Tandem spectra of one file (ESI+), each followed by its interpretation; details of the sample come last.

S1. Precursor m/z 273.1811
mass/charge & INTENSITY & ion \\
124.0759 & 70 & C7H10NO+ \\
139.0727 & 8 &  \\
140.0707 & 9 & C7H10NO2+ \\
142.0864 & 105 & C7H12NO2+ \\
151.0733 & 7 &  \\
158.0813 & 9 & C7H12NO3+ \\
170.0811 & 16 & C8H12NO3+ \\
174.9913 & 8 &  \\
186.1125 & 150 & C9H16NO3+ \\
191.0226 & 8 &  \\
196.0965 & 13 & C10H14NO3+ \\
211.0934 & 8 &  \\
229.1553 & 24 & C11H21N2O3+ \\
273.1812 & 1000 & C13H25N2O4+ (precursor) \\
Interpretation: The ion is C13H25N2O4+. Eluted at 0.4 min.

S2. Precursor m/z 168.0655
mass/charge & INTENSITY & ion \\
81.0448 & 15 &  \\
122.0603 & 31 & C7H8NO+ \\
122.0709 & 20 &  \\
124.0394 & 370 & C6H6NO2+ \\
124.0758 & 61 & C7H10NO+ \\
136.0759 & 24 &  \\
140.0337 & 15 & C6H6NO3+ \\
140.0705 & 18 & C7H10NO2+ \\
144.9970 & 16 &  \\
145.0343 & 16 &  \\
150.0549 & 33 & C8H8NO2+ \\
150.0914 & 184 &  \\
153.0549 & 25 &  \\
168.0652 & 1000 & C8H10NO3+ (precursor) \\
Interpretation: The ion is C8H10NO3+. May be an in-source fragment. Eluted at 0.5 min.

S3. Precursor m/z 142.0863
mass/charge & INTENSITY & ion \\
81.0702 & 27 & C6H9+ \\
96.0809 & 100 & C6H10N+ \\
98.0601 & 454 & C5H8NO+ \\
113.9638 & 47 &  \\
114.0915 & 35 & C6H12NO+ \\
124.0758 & 527 & C7H10NO+ \\
142.0863 & 1000 & C7H12NO2+ (precursor) \\
Interpretation: The ion is C7H12NO2+. Eluted at 0.5 min.

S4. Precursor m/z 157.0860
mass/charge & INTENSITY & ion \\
83.0494 & 137 & C5H7O+ \\
83.0858 & 89 & C6H11+ \\
93.0701 & 114 & C7H9+ \\
97.0285 & 267 & C5H5O2+ \\
97.0649 & 924 & C6H9O+ \\
111.0442 & 171 & C6H7O2+ \\
111.0805 & 995 & C7H11O+ \\
113.0236 & 120 & C5H5O3+ \\
125.0234 & 468 &  \\
127.0728 & 85 &  \\
139.0389 & 271 &  \\
139.0504 & 137 &  \\
139.0754 & 1000 & C8H11O2+ \\
157.0855 & 288 & C8H13O3+ (precursor) \\
Interpretation: The ion is C8H13O3+. Eluted at 0.5 min.

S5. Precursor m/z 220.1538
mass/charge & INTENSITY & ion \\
130.1227 & 401 & C7H16NO+ \\
174.1490 & 1000 & C9H20NO2+ \\
202.1228 & 53 &  \\
220.1548 & 257 & C10H22NO4+ (precursor) \\
Interpretation: Likely formula C10H21NO4 ([M+H]+, ion C10H22NO4+). Eluted at 0.5 min.
Possible structures for C10H21NO4 [M+H]+ (probability): CC(C)CC(C(=O)O)N(CCO)CCO (in silico), p=0.14 | CCC(C)C(C(=O)O)N(CCO)CCO (in silico), p=0.05 | other, p=0.81

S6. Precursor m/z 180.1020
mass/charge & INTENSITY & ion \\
94.0652 & 8 & C6H8N+ \\
108.0443 & 10 & C6H6NO+ \\
120.0806 & 8 & C8H10N+ \\
122.0601 & 73 & C7H8NO+ \\
131.0555 & 9 &  \\
134.0964 & 38 & C9H12N+ \\
136.0619 & 48 &  \\
136.0757 & 22 & C8H10NO+ \\
137.0834 & 15 &  \\
149.0660 & 8 &  \\
152.0706 & 12 & C8H10NO2+ \\
162.0550 & 10 &  \\
162.0914 & 176 & C10H12NO+ \\
180.1019 & 1000 & C10H14NO2+ (precursor) \\
Interpretation: Likely formula C10H13NO2 ([M+H]+, ion C10H14NO2+). Eluted at 0.5 min.
Possible structures for C10H13NO2 [M+H]+ (probability): Maltoxazine, O=C1CCC2=C1N1CCCC1OC2, p=0.06 | CC(O)=C1CC(=O)C2=C1CCCN2, p=0.04 | other, p=0.90

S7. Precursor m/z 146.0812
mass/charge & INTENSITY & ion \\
86.0966 & 477 &  \\
87.0442 & 309 & C4H7O2+ \\
100.0393 & 135 & C4H6NO2+ \\
100.0466 & 45 &  \\
118.0499 & 1000 & C4H8NO3+ \\
128.0494 & 56 &  \\
128.0708 & 93 & C6H10NO2+ \\
146.0809 & 193 & C6H12NO3+ (precursor) \\
Interpretation: Likely formula C6H11NO3 ([M+H]+, ion C6H12NO3+). Likely class: Carboxylic acids and derivatives. Eluted at 0.6 min.

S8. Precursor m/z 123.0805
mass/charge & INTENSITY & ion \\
79.0545 & 103 & C6H7+ \\
81.0336 & 29 & C5H5O+ \\
81.0701 & 206 & C6H9+ \\
93.0699 & 65 & C7H9+ \\
95.0492 & 174 & C6H7O+ \\
95.0856 & 437 & C7H11+ \\
100.0244 & 37 &  \\
105.0699 & 54 & C8H9+ \\
118.0347 & 19 &  \\
123.0805 & 1000 & C8H11O+ (precursor) \\
Interpretation: The ion is C8H11O+. Eluted at 0.6 min.

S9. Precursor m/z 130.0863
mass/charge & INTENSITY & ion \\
84.0446 & 1000 & C4H6NO+ \\
85.0286 & 305 & C4H5O2+ \\
85.0649 & 97 & C5H9O+ \\
130.0864 & 170 & C6H12NO2+ (precursor) \\
Interpretation: The ion is C6H12NO2+. Eluted at 0.6 min.

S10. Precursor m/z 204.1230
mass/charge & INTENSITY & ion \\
79.8813 & 217 &  \\
81.0701 & 333 & C6H9+ \\
96.0444 & 398 &  \\
97.0285 & 336 & C5H5O2+ \\
114.0549 & 480 &  \\
116.0700 & 262 &  \\
126.0552 & 288 &  \\
141.0911 & 1000 & C8H13O2+ \\
162.1279 & 790 &  \\
169.0863 & 469 & C9H13O3+ \\
186.0920 & 282 &  \\
187.0966 & 279 & C9H15O4+ \\
204.1212 & 459 & C9H18NO4+ (precursor) \\
Interpretation: The ion is C9H18NO4+. Eluted at 0.6 min.

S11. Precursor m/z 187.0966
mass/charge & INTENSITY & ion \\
79.0545 & 98 & C6H7+ \\
81.0701 & 562 & C6H9+ \\
95.0856 & 188 & C7H11+ \\
97.0649 & 292 & C6H9O+ \\
99.0441 & 49 & C5H7O2+ \\
99.0804 & 395 & C6H11O+ \\
109.0649 & 382 & C7H9O+ \\
123.0804 & 285 & C8H11O+ \\
125.0596 & 59 & C7H9O2+ \\
127.0754 & 313 & C7H11O2+ \\
141.0910 & 1000 & C8H13O2+ \\
151.0753 & 148 & C9H11O2+ \\
169.0862 & 316 & C9H13O3+ \\
187.0958 & 184 & C9H15O4+ (precursor) \\
Interpretation: The ion is C9H15O4+. Eluted at 0.7 min.

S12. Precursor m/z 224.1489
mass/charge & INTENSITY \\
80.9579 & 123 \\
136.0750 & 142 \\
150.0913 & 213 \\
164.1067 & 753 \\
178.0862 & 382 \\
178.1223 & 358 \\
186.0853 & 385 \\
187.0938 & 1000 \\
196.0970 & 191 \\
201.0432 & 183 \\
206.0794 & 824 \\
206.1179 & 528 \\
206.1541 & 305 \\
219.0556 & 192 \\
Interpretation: No confident match or formula. Eluted at 0.7 min.

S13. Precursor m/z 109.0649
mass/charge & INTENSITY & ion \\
79.0545 & 398 & C6H7+ \\
81.0337 & 138 & C5H5O+ \\
81.0701 & 456 & C6H9+ \\
91.0543 & 40 & C7H7+ \\
94.0414 & 24 &  \\
95.0492 & 21 & C6H7O+ \\
109.0649 & 1000 & C7H9O+ (precursor) \\
Interpretation: The ion is C7H9O+. Eluted at 0.7 min.

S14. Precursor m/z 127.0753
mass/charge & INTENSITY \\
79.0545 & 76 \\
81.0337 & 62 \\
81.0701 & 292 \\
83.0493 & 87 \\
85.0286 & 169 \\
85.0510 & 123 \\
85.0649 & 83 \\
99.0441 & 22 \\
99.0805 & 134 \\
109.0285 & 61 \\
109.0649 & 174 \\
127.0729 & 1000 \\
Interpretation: No confident match or formula. Eluted at 0.7 min.

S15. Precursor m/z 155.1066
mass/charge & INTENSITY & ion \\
85.0650 & 127 & C5H9O+ \\
95.0492 & 293 & C6H7O+ \\
95.0856 & 372 & C7H11+ \\
97.0648 & 931 & C6H9O+ \\
99.0441 & 472 & C5H7O2+ \\
109.0648 & 264 & C7H9O+ \\
109.1012 & 126 & C8H13+ \\
111.0441 & 175 & C6H7O2+ \\
113.0962 & 184 & C7H13O+ \\
113.9638 & 175 &  \\
127.0744 & 164 &  \\
137.0961 & 189 & C9H13O+ \\
140.0469 & 151 &  \\
155.1067 & 1000 & C9H15O2+ (precursor) \\
Interpretation: Likely formula C9H14O2 ([M+H]+, ion C9H15O2+). Eluted at 0.7 min.

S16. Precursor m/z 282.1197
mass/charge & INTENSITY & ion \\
164.0567 & 508 & C6H6N5O+ \\
192.0517 & 108 & C7H6N5O2+ \\
208.0830 & 847 & C8H10N5O2+ \\
236.0779 & 443 & C9H10N5O3+ \\
282.1197 & 1000 & C11H16N5O4+ (precursor) \\
Interpretation: Likely formula C11H15N5O4 ([M+H]+, ion C11H16N5O4+). Likely class: Imidazopyrimidines. Eluted at 0.7 min.

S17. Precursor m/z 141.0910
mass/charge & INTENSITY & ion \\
79.0545 & 46 & C6H7+ \\
81.0701 & 157 & C6H9+ \\
85.0285 & 58 & C4H5O2+ \\
95.0492 & 316 & C6H7O+ \\
95.0856 & 447 & C7H11+ \\
97.0285 & 178 & C5H5O2+ \\
97.0649 & 1000 & C6H9O+ \\
99.0441 & 174 & C5H7O2+ \\
99.0805 & 83 & C6H11O+ \\
113.0598 & 125 & C6H9O2+ \\
113.0960 & 56 & C7H13O+ \\
123.0441 & 135 &  \\
123.0805 & 225 & C8H11O+ \\
141.0909 & 260 & C8H13O2+ (precursor) \\
Interpretation: The ion is C8H13O2+. Eluted at 0.7 min.

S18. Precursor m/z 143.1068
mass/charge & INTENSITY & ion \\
79.0545 & 90 & C6H7+ \\
81.0701 & 93 & C6H9+ \\
83.0493 & 208 & C5H7O+ \\
83.0857 & 176 & C6H11+ \\
85.0650 & 826 & C5H9O+ \\
97.0648 & 56 & C6H9O+ \\
97.1013 & 405 & C7H13+ \\
99.0441 & 195 & C5H7O2+ \\
107.0856 & 1000 & C8H11+ \\
125.0962 & 738 &  \\
143.1067 & 345 & C8H15O2+ (precursor) \\
Interpretation: Likely formula C8H14O2 ([M+H]+, ion C8H15O2+). Eluted at 0.8 min.

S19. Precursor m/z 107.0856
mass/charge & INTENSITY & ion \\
79.0545 & 618 & C6H7+ \\
91.0543 & 1000 & C7H7+ \\
95.0492 & 63 &  \\
105.0700 & 434 &  \\
107.0856 & 945 & C8H11+ (precursor) \\
Interpretation: The ion is C8H11+. Eluted at 0.8 min.
Possible structures for C8H12O [M+H-H2O]+ (probability): 2,5-dimethylcyclohexa-2,4-dien-1-ol, CC1=CC=C(C)C(O)C1, p=0.07 | 1,5-dimethylcyclohexa-2,4-dien-1-ol, CC1=CC=CC(C)(O)C1, p=0.06 | 1,4-dimethylcyclohexa-2,4-dien-1-ol, CC1=CCC(C)(O)C=C1, p=0.05 | other, p=0.82

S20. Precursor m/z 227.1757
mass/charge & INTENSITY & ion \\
79.0545 & 18 & C6H7+ \\
96.0808 & 222 & C6H10N+ \\
97.0648 & 9 & C6H9O+ \\
113.1074 & 41 & C6H13N2+ \\
114.0914 & 145 & C6H12NO+ \\
115.0754 & 11 & C6H11O2+ \\
167.0704 & 10 &  \\
209.1650 & 195 & C12H21N2O+ \\
227.1756 & 1000 & C12H23N2O2+ (precursor) \\
Interpretation: The ion is C12H23N2O2+. Eluted at 0.8 min.

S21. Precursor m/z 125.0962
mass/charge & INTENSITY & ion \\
79.0545 & 133 & C6H7+ \\
81.0701 & 137 & C6H9+ \\
83.0493 & 426 & C5H7O+ \\
83.0857 & 30 & C6H11+ \\
91.0543 & 62 & C7H7+ \\
97.0649 & 108 & C6H9O+ \\
105.0700 & 51 &  \\
107.0856 & 631 & C8H11+ \\
109.0648 & 35 & C7H9O+ \\
125.0962 & 1000 &  \\
Interpretation: The ion is C8H13O+. Likely class: Organooxygen compounds. Eluted at 1.0 min.

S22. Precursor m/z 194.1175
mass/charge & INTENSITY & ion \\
107.0491 & 36 & C7H7O+ \\
122.0598 & 31 & C7H8NO+ \\
135.0441 & 568 & C8H7O2+ \\
148.0754 & 55 & C9H10NO+ \\
151.0626 & 40 &  \\
152.0705 & 29 & C8H10NO2+ \\
176.0701 & 36 &  \\
176.1069 & 34 & C11H14NO+ \\
194.1174 & 1000 & C11H16NO2+ (precursor) \\
Interpretation: The ion is C11H16NO2+. Eluted at 1.1 min.

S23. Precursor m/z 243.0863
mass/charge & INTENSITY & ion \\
123.0441 & 200 & C7H7O2+ \\
133.0285 & 177 & C8H5O2+ \\
137.0597 & 281 & C8H9O2+ \\
140.0468 & 1000 & C7H8O3+• \\
155.0703 & 988 & C8H11O3+ \\
165.0547 & 285 & C9H9O3+ \\
180.0417 & 169 & C9H8O4+• \\
181.0496 & 928 & C9H9O4+ \\
193.0496 & 290 & C10H9O4+ \\
195.0652 & 208 & C10H11O4+ \\
207.0654 & 294 & C11H11O4+ \\
215.0592 & 191 &  \\
225.0762 & 179 & C11H13O5+ \\
243.0859 & 164 & C11H15O6+ (precursor) \\
Interpretation: Likely formula C11H14O6 ([M+H]+, ion C11H15O6+). Likely class: Organooxygen compounds. Eluted at 1.1 min.
Possible structures for C11H14O6 [M+H]+ (probability): 2,3-dihydroxy-1-(4-hydroxy-3,5-dimethoxyphenyl)propan-1-one, COc1cc(C(=O)C(O)CO)cc(OC)c1O, p=0.48 | methyl 2-hydroxy-2-(4-hydroxy-3,5-dimethoxyphenyl)acetate, COC(=O)C(O)c1cc(OC)c(O)c(OC)c1, p=0.04 | other, p=0.48

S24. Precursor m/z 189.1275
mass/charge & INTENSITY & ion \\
105.0699 & 240 & C8H9+ \\
119.0855 & 119 & C9H11+ \\
131.0855 & 76 & C10H11+ \\
143.0855 & 91 & C11H11+ \\
145.1012 & 174 & C11H13+ \\
146.1084 & 70 &  \\
147.1168 & 1000 & C11H15+ \\
156.0935 & 197 & C12H12+• \\
171.1169 & 508 & C13H15+ \\
189.1273 & 636 & C13H17O+ (precursor) \\
Interpretation: The ion is C13H17O+. Eluted at 1.1 min.

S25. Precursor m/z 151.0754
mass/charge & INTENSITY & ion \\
79.0545 & 111 & C6H7+ \\
81.0336 & 66 & C5H5O+ \\
81.0700 & 141 & C6H9+ \\
84.0558 & 78 &  \\
91.0543 & 79 & C7H7+ \\
93.0700 & 123 & C7H9+ \\
95.0492 & 165 & C6H7O+ \\
95.0855 & 314 & C7H11+ \\
105.0699 & 589 & C8H9+ \\
107.0855 & 65 & C8H11+ \\
109.0648 & 520 & C7H9O+ \\
123.0804 & 551 & C8H11O+ \\
133.0648 & 480 & C9H9O+ \\
151.0744 & 1000 & C9H11O2+ (precursor) \\
Interpretation: The ion is C9H11O2+. Eluted at 1.1 min.

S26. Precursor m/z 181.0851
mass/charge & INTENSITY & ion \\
91.0543 & 84 & C7H7+ \\
93.0700 & 220 & C7H9+ \\
95.0492 & 191 & C6H7O+ \\
99.0441 & 182 & C5H7O2+ \\
107.0855 & 87 & C8H11+ \\
121.0648 & 213 & C8H9O+ \\
123.0440 & 142 & C7H7O2+ \\
135.0804 & 351 & C9H11O+ \\
139.0754 & 103 & C8H11O2+ \\
141.0545 & 61 & C7H9O3+ \\
153.0911 & 67 & C9H13O2+ \\
163.0754 & 306 & C10H11O2+ \\
166.0628 & 60 & C9H10O3+• \\
181.0857 & 1000 & C10H13O3+ (precursor) \\
Interpretation: The ion is C10H13O3+. Eluted at 1.1 min.

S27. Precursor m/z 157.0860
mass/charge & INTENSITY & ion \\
83.0493 & 45 & C5H7O+ \\
93.0700 & 182 & C7H9+ \\
97.0649 & 319 & C6H9O+ \\
99.0441 & 1000 & C5H7O2+ \\
111.0440 & 41 & C6H7O2+ \\
111.0804 & 252 & C7H11O+ \\
139.0755 & 229 & C8H11O2+ \\
157.0862 & 310 & C8H13O3+ (precursor) \\
Interpretation: The ion is C8H13O3+. Eluted at 1.1 min.

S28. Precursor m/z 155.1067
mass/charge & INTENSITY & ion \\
81.0701 & 160 & C6H9+ \\
85.0649 & 134 & C5H9O+ \\
93.0699 & 104 & C7H9+ \\
95.0492 & 241 & C6H7O+ \\
95.0856 & 371 & C7H11+ \\
97.0649 & 849 & C6H9O+ \\
99.0441 & 518 & C5H7O2+ \\
109.0649 & 226 & C7H9O+ \\
109.1013 & 143 & C8H13+ \\
111.0441 & 348 & C6H7O2+ \\
113.9638 & 166 &  \\
123.0442 & 93 &  \\
137.0961 & 189 & C9H13O+ \\
155.1067 & 1000 & C9H15O2+ (precursor) \\
Interpretation: Likely formula C9H14O2 ([M+H]+, ion C9H15O2+). Eluted at 1.1 min.

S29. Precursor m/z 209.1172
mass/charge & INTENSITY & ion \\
93.0699 & 320 & C7H9+ \\
99.0442 & 292 & C5H7O2+ \\
107.0856 & 307 & C8H11+ \\
109.0648 & 730 & C7H9O+ \\
121.0647 & 255 & C8H9O+ \\
123.0803 & 509 & C8H11O+ \\
131.0856 & 278 & C10H11+ \\
149.0960 & 757 & C10H13O+ \\
151.0753 & 1000 & C9H11O2+ \\
151.1118 & 348 & C10H15O+ \\
167.1066 & 276 & C10H15O2+ \\
177.0549 & 341 &  \\
191.1068 & 417 & C12H15O2+ \\
209.1169 & 510 & C12H17O3+ (precursor) \\
Interpretation: The ion is C12H17O3+. Eluted at 1.2 min.

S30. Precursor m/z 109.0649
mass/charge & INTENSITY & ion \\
79.0544 & 334 & C6H7+ \\
81.0337 & 77 & C5H5O+ \\
81.0700 & 487 & C6H9+ \\
91.0544 & 48 & C7H7+ \\
94.0413 & 40 &  \\
107.0492 & 31 &  \\
109.0648 & 1000 & C7H9O+ (precursor) \\
Interpretation: The ion is C7H9O+. Eluted at 1.2 min.

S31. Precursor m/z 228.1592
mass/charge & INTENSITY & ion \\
87.0442 & 1000 & C4H7O2+ \\
98.0602 & 47 & C5H8NO+ \\
101.1155 & 49 &  \\
110.0964 & 53 & C7H12N+ \\
113.0598 & 365 & C6H9O2+ \\
120.0807 & 142 & C8H10N+ \\
131.0702 & 111 & C6H11O3+ \\
138.0914 & 809 & C8H12NO+ \\
156.0735 & 57 &  \\
166.0863 & 1000 & C9H12NO2+ \\
182.0533 & 62 &  \\
182.0817 & 65 &  \\
210.1124 & 314 &  \\
228.1596 & 59 & C12H22NO3+ (precursor) \\
Interpretation: The ion is C12H22NO3+. Eluted at 1.2 min.

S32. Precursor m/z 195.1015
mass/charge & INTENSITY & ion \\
93.0700 & 72 & C7H9+ \\
105.0698 & 101 & C8H9+ \\
107.0856 & 472 & C8H11+ \\
121.1012 & 133 &  \\
131.0856 & 288 & C10H11+ \\
133.1013 & 113 & C10H13+ \\
135.0805 & 320 & C9H11O+ \\
138.0662 & 189 &  \\
149.0962 & 486 & C10H13O+ \\
153.0910 & 91 & C9H13O2+ \\
159.0801 & 62 & C11H11O+ \\
165.0885 & 54 &  \\
177.0910 & 383 & C11H13O2+ \\
195.1017 & 1000 & C11H15O3+ (precursor) \\
Interpretation: The ion is C11H15O3+. Eluted at 1.2 min.

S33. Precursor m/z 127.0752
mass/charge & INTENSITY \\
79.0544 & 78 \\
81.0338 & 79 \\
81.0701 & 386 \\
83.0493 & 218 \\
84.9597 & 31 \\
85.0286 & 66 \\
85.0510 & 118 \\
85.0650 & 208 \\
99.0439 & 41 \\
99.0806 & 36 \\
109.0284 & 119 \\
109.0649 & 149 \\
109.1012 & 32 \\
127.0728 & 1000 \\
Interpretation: No annotation. Eluted at 1.3 min.

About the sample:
Study organism: Homo sapiens
Mass spectrometer: Q Exactive
Setting: house
Material: surface swab
Extract: ethanol
Title: Homechem LCMS data
